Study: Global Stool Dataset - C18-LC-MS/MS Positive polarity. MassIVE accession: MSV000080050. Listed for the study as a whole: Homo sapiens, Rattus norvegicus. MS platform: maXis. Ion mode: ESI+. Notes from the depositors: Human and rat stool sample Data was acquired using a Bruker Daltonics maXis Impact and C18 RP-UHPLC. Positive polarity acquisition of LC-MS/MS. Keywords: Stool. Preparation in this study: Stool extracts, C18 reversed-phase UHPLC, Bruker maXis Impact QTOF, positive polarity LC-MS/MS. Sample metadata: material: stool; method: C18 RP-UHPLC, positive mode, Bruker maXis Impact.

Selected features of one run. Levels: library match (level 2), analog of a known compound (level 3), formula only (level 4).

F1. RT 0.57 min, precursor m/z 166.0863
91.054:43[C7H7+ loss of C2H5NO2] 93.070:27 102.046:31 103.055:999[C8H7+ loss of CH5NO2] 104.057:109 107.048:27 118.064:33 119.073:29 120.081:978[C8H10N+ loss of CH2O2] 121.084:93
What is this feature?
The ion is C9H12NO2+.

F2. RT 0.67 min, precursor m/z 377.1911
114.092:63[C6H12NO+] 116.070:49[C5H10NO2+] 120.081:48[C8H10N+] 150.090:134 151.093:35 180.099:75 184.097:67[C9H14NO3+ loss of C7H15NO5] 198.111:233 199.118:65 201.125:100 215.138:51[C10H19N2O3+ loss of C6H10O5] 216.123:999[C10H18NO4+ loss of C6H11NO4] 217.127:111 234.134:54[C10H20NO5+ loss of C6H9NO3] 242.101:118[C11H16NO5+ loss of C5H13NO3] 293.148:336[C15H21N2O4+ loss of CH8O4] 294.152:46 323.165:41 341.169:460[C16H25N2O6+ loss of 2 H2O] 342.175:51 343.177:35 359.177:95
What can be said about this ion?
Ion C16H29N2O8+, likely [M+H]+ of C16H28N2O8; structure open. Class: Carboxylic acids and derivatives.
Ranked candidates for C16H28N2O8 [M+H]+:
- CC(C)C(NCC(=O)C(O)C(O)C(O)CO)C(=O)N1CCCC1C(=O)O (in silico) (0.14)
- other (0.86)

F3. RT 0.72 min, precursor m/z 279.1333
91.054:140[C7H7+ loss of C7H12N2O4] 92.059:38 107.049:97[C7H7O+ loss of C7H12N2O3] 110.069:49 114.055:59[C5H8NO2+ loss of C9H11NO2] 116.070:277[C5H10NO2+ loss of C9H9NO2] 118.065:91[C8H8N+ loss of C6H11NO4] 119.050:270[C8H7O+ loss of C6H12N2O3] 120.052:36 120.079:63 134.055:46 136.075:999[C8H10NO+ loss of C6H9NO3] 137.078:165 149.025:35 149.081:37 150.024:46 156.078:33 198.113:36 205.101:35 214.140:46 216.125:41 242.138:36
Identity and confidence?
[M+H]+ of C14H18N2O4: tyrosyl-proline, NC(Cc1ccc(O)cc1)C(=O)N1CCCC1C(=O)O, or an isomer much like it. Class: Carboxylic acids and derivatives.
Ranked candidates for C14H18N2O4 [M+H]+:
- tyrosyl-proline, NC(Cc1ccc(O)cc1)C(=O)N1CCCC1C(=O)O (0.91)
- other (0.09)

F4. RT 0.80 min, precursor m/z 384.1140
110.069:86 120.081:149 130.046:58 136.061:248 148.060:48[C5H10NO4+] 152.071:48 162.077:320[C7H8N5+] 171.078:56 187.105:51 188.055:291[C7H10NO5+ loss of C7H8N4O3] 192.051:266[C7H6N5O2+ loss of C7H12O6] 193.057:69 198.091:74 206.067:122[C8H8N5O2+ loss of C6H10O6] 208.989:49 216.049:69[C8H10NO6+ loss of C6H8N4O2] 234.062:209[C9H8N5O3+ loss of C5H10O5] 246.111:70 252.072:999[C9H10N5O4+ loss of C5H8O4] 253.078:177 301.119:124 384.112:69[C14H18N5O8+ precursor]
Best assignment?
C14H17N5O8, [M+H]+: S-N6-succinyladenosine or an isomer (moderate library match). O=C(O)CC(Nc1ncnc2c1ncn2C1OC(CO)C(O)C1O)C(=O)O. Class: Nucleosides, nucleotides, and analogues > Purine nucleosides.

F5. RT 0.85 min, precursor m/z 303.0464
108.044:59[C6H6NO+ loss of C5H9NO3S2] 109.051:97 114.092:60[C6H12NO+ loss of C5H3NO3S2] 140.016:775[C6H6NOS+ loss of C5H9NO3S] 141.020:49 142.032:209[C6H8NOS+ loss of C5H7NO3S] 143.994:90[C5H6NS2+ loss of C6H9NO4] 147.041:45 151.064:49 159.112:272 170.028:104 171.988:999[C6H6NOS2+ loss of C5H9NO3] 172.991:62 173.985:90[C5H4NO4S+ loss of C6H11NS] 182.028:52 184.042:483[C8H10NO2S+ loss of C3H5NO2S] 185.044:63 185.083:45 186.089:124 213.997:99 221.057:54 245.126:53
What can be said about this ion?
Ion C11H15N2O4S2+, likely [M+H]+ of C11H14N2O4S2; structure open. Class: Carboxylic acids and derivatives.
Ranked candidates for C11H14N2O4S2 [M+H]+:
- CC(=O)Nc1ccc(O)cc1SSCC(N)C(=O)O (in silico) (0.11)
- CC(=O)Nc1ccc(O)c(SSCC(N)C(=O)O)c1 (in silico) (0.09)
- other (0.80)

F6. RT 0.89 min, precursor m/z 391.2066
116.070:126[C5H10NO2+] 129.102:65[C6H13N2O+] 132.101:72[C6H14NO2+] 144.068:65 164.107:208[C10H14NO+] 175.071:106[C6H11N2O4+] 189.129:88 196.134:118[C11H18NO2+ loss of C6H13NO6] 203.068:82 210.109:75 212.127:316[C11H18NO3+ loss of C6H13NO5] 216.121:116[C10H18NO4+ loss of C7H13NO4] 230.138:999[C11H20NO4+ loss of C6H11NO4] 231.142:106 248.148:92[C11H22NO5+ loss of C6H9NO3] 263.171:72 307.166:328[C16H23N2O4+ loss of CH8O4] 309.181:461[C16H25N2O4+ loss of CH6O4] 311.199:75 339.187:65 355.186:262[C17H27N2O6+ loss of 2 H2O] 357.201:205
Annotation?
Ion C17H31N2O8+, likely [M+H]+ of C17H30N2O8; structure open. Class: Carboxylic acids and derivatives.
Ranked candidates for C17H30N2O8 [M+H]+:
- CC(C)CC(NCC(=O)C(O)C(O)C(O)CO)C(=O)N1CCCC1C(=O)O (in silico) (0.12)
- CCC(C)C(NCC(=O)C(O)C(O)C(O)CO)C(=O)N1CCCC1C(=O)O (in silico) (0.04)
- other (0.84)

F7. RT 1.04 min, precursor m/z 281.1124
103.054:107[C8H7+ loss of C5H10N2O5] 104.057:48 107.050:60 109.104:46 110.072:92 118.066:49 120.006:45 120.081:999[C8H10N+ loss of C5H7NO5] 121.082:100 131.047:52 132.078:52 137.030:48 144.082:107 149.024:101[C8H5O3+ loss of C5H12N2O2] 166.084:94 172.074:72 175.087:146[C10H11N2O+ loss of C3H6O4] 182.059:110[C12H8NO+ loss of CH9NO4] 189.102:52[C11H13N2O+ loss of C2H4O4] 200.073:98 208.989:52 235.105:55
Annotation?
Ion C13H17N2O5+, likely [M+H]+ of C13H16N2O5; structure open. Class: Carboxylic acids and derivatives.
Ranked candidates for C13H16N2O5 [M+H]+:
- Asp-Phe, NC(CC(=O)O)C(=O)NC(Cc1ccccc1)C(=O)O (0.26)
- H-phe-asp-oh, NC(Cc1ccccc1)C(=O)NC(CC(=O)O)C(=O)O (0.14)
- beta-aspartyl-phenylalanine, NC(CC(=O)NC(Cc1ccccc1)C(=O)O)C(=O)O (0.04)
- other (0.56)

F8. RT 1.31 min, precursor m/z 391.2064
116.071:112[C5H10NO2+] 138.054:43[C7H8NO2+] 150.090:130[C9H12NO+] 164.106:178[C10H14NO+] 170.080:86 170.115:43 194.117:70[C11H16NO2+ loss of C6H15NO6] 196.131:39 198.112:44[C10H16NO3+ loss of C7H15NO5] 210.112:54[C11H16NO3+ loss of C6H15NO5] 212.128:275[C11H18NO3+ loss of C6H13NO5] 216.124:83 229.154:79[C11H21N2O3+ loss of C6H10O5] 230.138:999[C11H20NO4+ loss of C6H11NO4] 231.143:73 242.102:63[C11H16NO5+ loss of C6H15NO3] 248.148:78[C11H22NO5+ loss of C6H9NO3] 307.164:316[C16H23N2O4+ loss of CH8O4] 309.179:116[C16H25N2O4+ loss of CH6O4] 355.185:279[C17H27N2O6+ loss of 2 H2O] 356.187:74 357.197:46
Identity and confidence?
Ion C17H31N2O8+, likely [M+H]+ of C17H30N2O8; structure open. Class: Carboxylic acids and derivatives.
Ranked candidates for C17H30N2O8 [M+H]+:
- CC(C)CC(NCC(=O)C(O)C(O)C(O)CO)C(=O)N1CCCC1C(=O)O (in silico) (0.17)
- CCC(C)C(NCC(=O)C(O)C(O)C(O)CO)C(=O)N1CCCC1C(=O)O (in silico) (0.03)
- other (0.80)

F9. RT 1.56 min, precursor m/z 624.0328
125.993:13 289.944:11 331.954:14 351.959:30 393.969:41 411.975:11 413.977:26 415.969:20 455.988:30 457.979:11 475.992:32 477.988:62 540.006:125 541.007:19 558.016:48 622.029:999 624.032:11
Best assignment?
No annotation.

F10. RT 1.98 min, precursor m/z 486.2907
130.046:41 139.088:96 157.097:144[C7H13N2O2+] 167.083:56 169.057:60 185.062:36 185.091:160[C8H13N2O3+] 185.165:369[C10H21N2O+] 187.107:999[C8H15N2O3+] 188.110:134 195.075:51[C9H11N2O3+] 201.123:71[C9H17N2O3+] 209.044:52 213.087:44[C9H13N2O4+] 213.159:183[C11H21N2O2+] 214.165:49 274.138:303[C11H20N3O5+] 275.141:46 284.130:54 300.191:39 369.205:41 450.267:43
Which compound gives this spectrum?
Ion C22H40N5O7+, likely [M+H]+ of C22H39N5O7; structure open. Class: Polypeptides.
Ranked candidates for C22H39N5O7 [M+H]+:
- CC(C)CC(NC(=O)C(N)C(C)C)C(=O)NC(CO)C(=O)N1CCCC1C(=O)NC(C)C(=O)O (0.30)
- CCC(C)C(NC(=O)C(N)C(C)C)C(=O)NC(CO)C(=O)N1CCCC1C(=O)NC(C)C(=O)O (in silico) (0.05)
- other (0.65)

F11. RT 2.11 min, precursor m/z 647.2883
157.096:63[C7H13N2O2+] 171.076:61[C7H11N2O3+] 187.106:99 201.123:491[C9H17N2O3+] 202.124:56 216.121:77 222.121:61 229.116:311[C8H15N5O3+•] 231.097:999 232.100:89 250.114:55[C7H16N5O5+] 263.174:62[C15H23N2O2+] 274.136:71[C6H20N5O7+] 280.131:65 298.138:219[C13H20N3O5+] 316.149:62[C13H22N3O6+] 332.143:90 383.156:93 399.186:180 408.215:58 611.259:78 647.285:62[C26H43N6O13+ precursor]
Best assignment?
Ion C26H43N6O13+, likely [M+H]+ of C26H42N6O13; structure open. Class: Polypeptides.
Ranked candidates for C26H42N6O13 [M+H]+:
- CC(C)CC(NC(=O)C(N)CC(=O)O)C(=O)NC(CO)C(=O)NC(C(=O)N1CCCC1C(=O)NC(CC(=O)O)C(=O)O)C(C)O (in silico) (0.11)
- other (0.89)

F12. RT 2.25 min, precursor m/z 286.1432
110.072:112 135.111:103 143.120:80 156.077:123 171.079:116[C12H11O+ loss of C5H9NO2] 172.084:103 182.067:94 183.080:181[C13H11O+ loss of C4H9NO2] 185.059:171[C12H9O2+ loss of C5H11NO] 185.095:107[C13H13O+ loss of C4H7NO2] 186.067:91[C12H10O2+•] 198.091:83[C13H12NO+ loss of C4H8O2] 199.075:862[C13H11O2+ loss of C4H9NO] 200.078:107 201.093:141 213.089:231 225.092:146 241.087:388[C15H13O3+ loss of C2H7N] 243.102:163[C15H15O3+ loss of C2H5N] 257.117:145[C16H17O3+ loss of CH3N] 268.129:105 286.143:999[C17H20NO3+ precursor]
Which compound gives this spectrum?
The ion is C17H20NO3+.

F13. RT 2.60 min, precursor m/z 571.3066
102.053:72 133.058:72 164.104:85 186.075:68 187.064:62 196.130:70 197.131:78 204.050:226 210.109:66 213.085:164 213.123:94[C10H17N2O3+] 215.139:371[C10H19N2O3+] 225.120:104[C6H17N4O5+] 230.114:999[C9H16N3O4+] 231.114:213 243.132:331[C11H19N2O4+] 323.194:299 324.198:109 329.182:137 363.060:100 371.214:62[C13H31N4O8+] 438.095:94
Which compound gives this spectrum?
Ion C25H43N6O9+, likely [M+H]+ of C25H42N6O9; structure open.
Ranked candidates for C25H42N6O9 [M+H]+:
- CCC(C)C(NC(=O)C(N)CCC(=O)O)C(=O)NC(C(=O)N1CCCC1C(=O)NC(CC(N)=O)C(=O)O)C(C)C (0.49)
- other (0.51)

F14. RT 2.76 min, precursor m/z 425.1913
116.070:214[C5H10NO2+] 120.080:154[C8H10N+] 128.066:101 162.092:147 165.057:101[C12H7N+•] 182.089:114 186.094:167 187.101:140 198.089:341[C10H14O4+•] 201.121:114 202.082:101 213.124:115[C10H17N2O3+] 242.101:102[C11H16NO5+ loss of C9H13NO3] 244.099:143[C17H12N2+•] 246.111:319[C14H16NO3+ loss of C6H13NO5] 264.122:720[C14H18NO4+ loss of C6H11NO4] 265.126:285 341.147:999[C19H21N2O4+ loss of CH8O4] 342.148:145 389.171:480[C20H25N2O6+ loss of 2 H2O] 390.170:118 407.181:121[C20H27N2O7+ loss of H2O]
Best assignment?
Ion C20H29N2O8+, likely [M+H]+ of C20H28N2O8; structure open.
Ranked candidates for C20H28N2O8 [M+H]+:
- O=C(CNC(Cc1ccccc1)C(=O)N1CCCC1C(=O)O)C(O)C(O)C(O)CO (in silico) (0.19)
- O=C(O)C1CCCN1C(=O)C(Cc1ccccc1)NCC1(O)OC(CO)C(O)C1O (in silico) (0.04)
- other (0.77)

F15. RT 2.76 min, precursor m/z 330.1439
120.080:208[C8H10N+] 132.079:174 144.079:133[C10H10N+ loss of C7H10N2O4] 148.076:140[C9H10NO+ loss of C8H10N2O3] 170.058:147[C8H10O4+•] 176.056:136 187.084:152 195.081:161[C14H11O+ loss of C3H9N3O3] 200.069:363 201.065:229[C11H9N2O2+ loss of C6H11NO2] 202.073:185[C11H10N2O2+•] 217.096:265[C12H13N2O2+ loss of C5H7NO2] 229.060:280[C12H9N2O3+ loss of C5H11NO] 229.097:305[C13H13N2O2+ loss of C4H7NO2] 243.073:180 243.113:999[C14H15N2O2+ loss of C3H5NO2] 269.119:140 273.122:149[C15H17N2O3+ loss of C2H3NO] 286.154:809[C16H20N3O2+ loss of CO2] 287.158:282 312.134:719[C17H18N3O3+ loss of H2O] 330.143:780[C17H20N3O4+ precursor]
Annotation?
Ion C17H20N3O4+, likely [M+H]+ of C17H19N3O4; structure open.
Ranked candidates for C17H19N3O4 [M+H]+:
- O=C(O)c1cn(C2CC2)c2cc(N3CCNCC3)c(O)cc2c1=O (0.19)
- O=C(O)c1cn(C2CC2)c2cc(N3CCNCC3)cc(O)c2c1=O (in silico) (0.09)
- other (0.72)

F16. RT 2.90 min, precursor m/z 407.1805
122.061:155 128.107:129[C7H14NO+] 135.080:167[C9H11O+] 136.075:291[C8H10NO+] 144.079:121 163.123:191[C10H15N2+] 164.105:473 173.126:126 182.078:136 194.118:169 196.134:246[C11H18NO2+] 201.121:210 212.126:423 230.138:668[C11H20NO4+ loss of C9H7NO3] 244.168:158[C16H22NO+ loss of C4H5NO6] 245.182:160 277.190:190[C16H25N2O2+ loss of C4H2O5] 282.113:144[C17H16NO3+ loss of C3H11NO4] 323.197:999[C17H27N2O4+ loss of C3O3] 324.196:168 353.206:210 371.216:556
Annotation?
The ion is C20H27N2O7+. This ion alone may not settle the call.

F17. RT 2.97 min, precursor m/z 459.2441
110.073:56 116.071:386[C5H10NO2+] 140.070:200[C7H10NO2+] 152.074:65 158.081:78[C7H12NO3+] 159.076:96[C6H11N2O3+] 167.036:155 168.064:186[C6H8N4O2+•] 173.127:55 185.092:157[C8H13N2O3+] 186.079:99 187.108:119[C8H15N2O3+] 201.126:56 203.102:941[C8H15N2O4+] 204.105:113 211.097:64 229.153:271[C11H21N2O3+] 231.097:999[C9H15N2O5+] 232.102:112 244.166:129[C11H22N3O3+] 279.133:67[C14H19N2O4+ loss of C6H16N2O4] 344.178:66
Which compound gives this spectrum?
Ion C20H35N4O8+, likely [M+H]+ of C20H34N4O8; structure open.
Ranked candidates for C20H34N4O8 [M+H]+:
- CCC(C)C(NC(=O)C(CCC(=O)O)NC(=O)C(N)C(C)O)C(=O)N1CCCC1C(=O)O (in silico) (0.06)
- CC(C)CC(NC(=O)C(CCC(=O)O)NC(=O)C(N)C(C)O)C(=O)N1CCCC1C(=O)O (in silico) (0.06)
- other (0.88)

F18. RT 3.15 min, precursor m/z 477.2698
116.071:407[C5H10NO2+] 117.072:44 119.049:39 130.085:38 136.076:999[C8H10NO+] 137.080:119 144.099:33 171.149:631[C9H19N2O+] 172.152:73 199.143:394[C10H19N2O2+] 200.147:116 203.064:35 212.097:35 235.145:34 262.105:62 263.135:39 269.161:38 279.133:474[C14H19N2O4+ loss of C10H18N2O2] 280.138:46 286.186:47 362.204:58 399.278:34
Identity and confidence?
Ion C24H37N4O6+, likely [M+H]+ of C24H36N4O6; structure open.
Ranked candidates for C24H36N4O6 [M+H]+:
- CC(C)C(N)C(=O)NC(C(=O)NC(Cc1ccc(O)cc1)C(=O)N1CCCC1C(=O)O)C(C)C (in silico) (0.22)
- other (0.78)

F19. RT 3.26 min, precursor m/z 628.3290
127.086:67[C6H11N2O+] 152.056:67 155.081:351[C7H11N2O2+] 186.123:261[C8H16N3O2+] 187.071:90[C7H11N2O4+] 204.051:332[C8H6N5O2+] 238.039:106 243.133:193[C11H19N2O4+] 256.127:99 261.143:79 284.123:541 285.126:82 302.134:96 318.165:94[C13H24N3O6+] 377.049:103 391.060:67 397.205:101 415.218:999[C18H31N4O7+] 416.220:300 419.058:368 420.060:126 494.092:78
What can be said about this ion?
Ion C27H46N7O10+, likely [M+H]+ of C27H45N7O10; structure open.
Ranked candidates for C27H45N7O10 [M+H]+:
- CCC(C)C(NC(=O)C(CCC(=O)O)NC(=O)CNC(=O)C1CCCN1C(=O)C(NC(=O)C(N)CC(N)=O)C(C)C)C(=O)O (in silico) (0.08)
- CC(C)CC(NC(=O)C(CCC(=O)O)NC(=O)CNC(=O)C1CCCN1C(=O)C(NC(=O)C(N)CC(N)=O)C(C)C)C(=O)O (in silico) (0.03)
- other (0.89)

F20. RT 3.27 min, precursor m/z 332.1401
128.107:184[C7H14NO+] 173.129:489 177.056:180 189.047:138 191.061:139[C10H8FN2O+ loss of C7H11NO2] 203.059:268 203.096:106[C12H12FN2+ loss of C5H7NO3] 204.068:251 204.113:104 205.075:259[C14H9N2+ loss of C3H10FNO3] 206.076:124 231.055:319 231.089:402[C13H13NO3+•] 245.108:999 246.111:161 254.094:107[C11H13FN3O3+ loss of C6H6] 268.143:169[C16H18N3O+ loss of CHFO2] 274.154:317 288.150:699[C16H19FN3O+ loss of CO2] 312.132:106 314.129:500[C17H17FN3O2+ loss of H2O] 332.139:745[C17H19FN3O3+ precursor]
What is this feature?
Ion C17H19FN3O3+, likely [M+H]+ of C17H18FN3O3; structure open. Class: Quinolines and derivatives.

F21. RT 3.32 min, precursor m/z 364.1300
162.058:32 190.053:192 191.056:19 217.039:62 218.047:65 219.051:23 231.056:37 236.059:24 245.069:46[C16H9N2O+ loss of CH10FNO4] 254.126:19 268.108:19 271.087:32 282.120:32 288.112:68[C15H15FN3O2+ loss of C2H4O3] 289.098:34 306.125:55[C15H17FN3O3+ loss of C2H2O2] 326.112:72 344.124:27 346.119:999[C17H17FN3O4+ loss of H2O] 347.122:141 348.122:29 364.129:921[C17H19FN3O5+ precursor]
Best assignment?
Ion C17H19FN3O5+, likely [M+H]+ of C17H18FN3O5; structure open.

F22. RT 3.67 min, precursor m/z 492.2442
130.053:105[C8H6N2+•] 136.075:145[C8H10NO+] 159.112:999[C7H15N2O2+] 160.112:138[C11H14N+] 187.106:405 188.070:669[C11H10NO2+] 189.074:159 205.097:562[C11H13N2O2+] 206.099:104 217.099:115 245.091:152[C13H13N2O3+] 260.138:127[C14H18N3O2+] 285.126:93 288.149:207 300.150:111 306.143:332[C15H20N3O4+ loss of C8H14N2O3] 307.147:160 432.189:233 433.191:112 437.232:113 476.180:487 477.190:108
Identity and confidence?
Ion C23H34N5O7+, likely [M+H]+ of C23H33N5O7; structure open.
Ranked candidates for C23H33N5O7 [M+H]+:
- CC(C)C(NC(=O)C(N)CO)C(=O)NC(C(=O)NC(Cc1c[nH]c2ccccc12)C(=O)O)C(C)O (in silico) (0.21)
- other (0.79)

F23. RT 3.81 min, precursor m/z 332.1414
103.054:182[C8H7+] 110.071:347 120.080:633[C8H10N+] 121.085:99 162.101:106 191.062:131 203.062:222[C11H8FN2O+ loss of C6H11NO2] 204.069:223 205.076:205 207.121:90 217.112:90 231.057:242[C12H8FN2O2+ loss of C5H11NO] 231.094:168 235.119:129[C13H17NO3+•] 245.108:999 246.110:189 249.122:100[C13H17N2O3+ loss of C4H2FN] 268.144:114 288.150:494[C16H19FN3O+ loss of CO2] 314.131:308[C17H17FN3O2+ loss of H2O] 315.132:84 332.140:335[C17H19FN3O3+ precursor]
What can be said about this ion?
Ion C17H19FN3O3+, likely [M+H]+ of C17H18FN3O3; structure open. Class: Quinolines and derivatives.

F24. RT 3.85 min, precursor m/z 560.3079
98.061:41 110.069:50 120.081:118[C8H10N+] 141.102:38 169.133:46[C9H17N2O+] 176.106:89[C11H14NO+] 185.172:42 195.114:55 201.123:69[C9H17N2O3+] 209.094:39 215.138:813[C10H19N2O3+] 216.142:103 217.099:58 221.128:69[C12H17N2O2+] 229.155:51[C11H21N2O3+] 231.113:69[C13H15N2O2+] 245.111:47 294.175:52[C10H24N5O5+] 300.168:40 312.192:999[C15H26N3O4+] 313.194:252 314.196:48
Which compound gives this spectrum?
Ion C28H42N5O7+, likely [M+H]+ of C28H41N5O7; structure open. Class: Polypeptides.
Ranked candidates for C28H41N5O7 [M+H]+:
- CC(C)C(NC(=O)C1CCCN1C(=O)C1CCCN1C(=O)C(NC(=O)C(N)Cc1ccccc1)C(C)O)C(=O)O (in silico) (0.22)
- other (0.78)

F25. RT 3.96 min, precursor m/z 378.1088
120.081:43 140.014:41[C6H3FNO2+] 186.057:41 187.145:50 189.045:41 189.083:85 201.081:62 214.055:63 217.040:726 218.040:88 228.100:76[C14H14NO2+ loss of C3H3FN2O4] 229.077:60 257.071:453[C14H10FN2O2+ loss of C3H7NO4] 258.073:76 275.082:103[C14H12FN2O3+ loss of C3H5NO3] 303.073:73 305.093:47[C15H14FN2O4+ loss of C2H3NO2] 314.094:45[C16H13FN3O3+ loss of CH2O2 + H2O] 321.087:54[C15H14FN2O5+ loss of C2H3NO] 360.098:999[C17H15FN3O5+ loss of H2O] 361.100:125 378.108:966[C17H17FN3O6+ precursor]
What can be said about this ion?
Ion C17H17FN3O6+, likely [M+H]+ of C17H16FN3O6; structure open.
Ranked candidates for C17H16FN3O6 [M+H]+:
- O=C(O)CNC(=O)CNc1cc2c(cc1F)c(=O)c(C(=O)O)cn2C1CC1 (in silico) (0.11)
- other (0.89)
